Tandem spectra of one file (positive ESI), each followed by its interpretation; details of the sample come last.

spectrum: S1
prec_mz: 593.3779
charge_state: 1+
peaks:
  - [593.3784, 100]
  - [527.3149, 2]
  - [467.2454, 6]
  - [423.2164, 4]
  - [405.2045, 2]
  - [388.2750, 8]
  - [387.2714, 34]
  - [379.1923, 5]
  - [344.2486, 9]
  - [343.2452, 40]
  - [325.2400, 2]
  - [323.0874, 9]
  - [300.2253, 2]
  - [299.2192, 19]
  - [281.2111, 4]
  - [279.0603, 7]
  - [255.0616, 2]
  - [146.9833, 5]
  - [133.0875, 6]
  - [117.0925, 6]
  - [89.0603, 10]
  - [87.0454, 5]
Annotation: Not annotated. RT 440 s.

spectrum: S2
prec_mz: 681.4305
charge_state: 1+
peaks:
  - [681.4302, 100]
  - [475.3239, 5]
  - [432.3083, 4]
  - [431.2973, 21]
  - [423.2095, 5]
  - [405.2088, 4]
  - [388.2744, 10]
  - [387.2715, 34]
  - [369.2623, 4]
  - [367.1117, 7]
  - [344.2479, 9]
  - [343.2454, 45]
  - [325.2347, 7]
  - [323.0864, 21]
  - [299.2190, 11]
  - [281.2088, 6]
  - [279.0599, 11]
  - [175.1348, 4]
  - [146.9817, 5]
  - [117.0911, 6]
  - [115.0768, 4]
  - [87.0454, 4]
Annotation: No annotation. RT 437 s.

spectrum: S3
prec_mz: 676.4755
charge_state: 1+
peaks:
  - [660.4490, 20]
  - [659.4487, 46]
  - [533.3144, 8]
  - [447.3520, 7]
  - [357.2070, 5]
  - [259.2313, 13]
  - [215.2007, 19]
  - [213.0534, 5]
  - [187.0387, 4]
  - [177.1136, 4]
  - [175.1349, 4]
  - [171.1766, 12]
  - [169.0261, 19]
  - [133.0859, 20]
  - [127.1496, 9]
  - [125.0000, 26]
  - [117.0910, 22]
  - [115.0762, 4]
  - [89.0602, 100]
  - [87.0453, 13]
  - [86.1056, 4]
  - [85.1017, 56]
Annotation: Level 4: C37H67NO8 | [M+Na]+. RT 439 s.
Annotated peaks: 659.4487 = C37H64NaO8+; 357.2070 = C22H29O4+; 215.2007 = C13H27O2+; 117.0910 = C6H13O2+; 115.0762 = C6H11O2+; 85.1017 = C6H13+

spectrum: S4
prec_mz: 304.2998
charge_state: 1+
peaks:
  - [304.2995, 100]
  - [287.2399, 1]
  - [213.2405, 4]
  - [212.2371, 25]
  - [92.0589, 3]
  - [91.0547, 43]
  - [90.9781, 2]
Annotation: Benzododecinium, CCCCCCCCCCCC[N+](C)(C)Cc1ccccc1 or a close isomer (C21H38N, [M]+). Likely class: Benzene and substituted derivatives. RT 440 s.
Structure candidates for C21H38N [M]+, most likely first: Benzododecinium, CCCCCCCCCCCC[N+](C)(C)Cc1ccccc1, p=0.95; other, p=0.05
Annotated peaks: 304.2995 = C21H38N+ (precursor); 212.2371 = C14H30N+; 91.0547 = C7H7+

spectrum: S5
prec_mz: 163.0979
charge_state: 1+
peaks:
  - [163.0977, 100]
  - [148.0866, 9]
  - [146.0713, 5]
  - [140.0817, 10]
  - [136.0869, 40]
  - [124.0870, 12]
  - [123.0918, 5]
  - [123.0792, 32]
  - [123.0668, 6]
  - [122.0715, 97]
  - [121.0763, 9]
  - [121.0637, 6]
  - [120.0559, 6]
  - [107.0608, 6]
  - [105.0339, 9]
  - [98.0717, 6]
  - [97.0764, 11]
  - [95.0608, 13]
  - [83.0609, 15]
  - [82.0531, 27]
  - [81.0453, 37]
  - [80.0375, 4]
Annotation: The ion is C8H11N4+. RT 441 s.
Annotated peaks: 163.0977 = C8H11N4+ (precursor); 146.0713 = C8H8N3+; 136.0869 = C7H10N3+; 124.0870 = C6H10N3+; 123.0918 = C7H11N2+; 123.0792 = C6H9N3+•; 123.0668 = C5H7N4+; 122.0715 = C6H8N3+; 121.0763 = C7H9N2+; 120.0559 = C6H6N3+; 107.0608 = C6H7N2+; 98.0717 = C4H8N3+; 97.0764 = C5H9N2+; 95.0608 = C5H7N2+; 83.0609 = C4H7N2+; 81.0453 = C4H5N2+

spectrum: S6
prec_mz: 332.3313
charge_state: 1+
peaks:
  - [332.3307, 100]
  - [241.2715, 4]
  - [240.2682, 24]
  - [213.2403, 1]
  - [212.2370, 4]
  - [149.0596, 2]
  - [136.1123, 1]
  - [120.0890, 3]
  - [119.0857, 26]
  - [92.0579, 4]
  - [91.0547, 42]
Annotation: The ion is C23H42N+. Likely class: Benzene and substituted derivatives. RT 441 s.
Annotated peaks: 332.3307 = C23H42N+ (precursor); 240.2682 = C16H34N+; 212.2370 = C14H30N+; 119.0857 = C9H11+; 91.0547 = C7H7+

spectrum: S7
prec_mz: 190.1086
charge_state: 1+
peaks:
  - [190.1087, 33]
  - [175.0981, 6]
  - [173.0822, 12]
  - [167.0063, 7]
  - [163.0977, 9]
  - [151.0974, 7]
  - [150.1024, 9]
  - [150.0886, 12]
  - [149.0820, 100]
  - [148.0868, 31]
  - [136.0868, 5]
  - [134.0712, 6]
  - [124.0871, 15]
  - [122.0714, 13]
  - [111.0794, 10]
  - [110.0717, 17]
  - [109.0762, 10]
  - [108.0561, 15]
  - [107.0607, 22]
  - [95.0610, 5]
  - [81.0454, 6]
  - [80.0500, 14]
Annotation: The ion is C9H12N5+. RT 438 s.
Annotated peaks: 190.1087 = C9H12N5+ (precursor); 173.0822 = C9H9N4+; 163.0977 = C8H11N4+; 151.0974 = C7H11N4+; 150.1024 = C8H12N3+; 149.0820 = C7H9N4+; 148.0868 = C8H10N3+; 136.0868 = C7H10N3+; 134.0712 = C7H8N3+; 124.0871 = C6H10N3+; 122.0714 = C6H8N3+; 110.0717 = C5H8N3+; 109.0762 = C6H9N2+; 108.0561 = C5H6N3+; 107.0607 = C6H7N2+; 95.0610 = C5H7N2+; 81.0454 = C4H5N2+; 80.0500 = C5H6N+

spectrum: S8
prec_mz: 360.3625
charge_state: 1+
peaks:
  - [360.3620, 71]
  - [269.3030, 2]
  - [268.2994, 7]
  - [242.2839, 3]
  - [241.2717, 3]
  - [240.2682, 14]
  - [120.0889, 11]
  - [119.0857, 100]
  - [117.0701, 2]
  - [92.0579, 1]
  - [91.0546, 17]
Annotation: The ion is C25H46N+. Likely class: Benzene and substituted derivatives. RT 437 s.
Annotated peaks: 360.3620 = C25H46N+ (precursor); 268.2994 = C18H38N+; 240.2682 = C16H34N+; 119.0857 = C9H11+; 91.0546 = C7H7+

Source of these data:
Source given for the study: environmental samples
MS platform: Q-Exactive
Preparation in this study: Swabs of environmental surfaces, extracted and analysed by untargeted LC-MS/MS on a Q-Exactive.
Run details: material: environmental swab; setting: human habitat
Project: MS Human Habitat Group 2
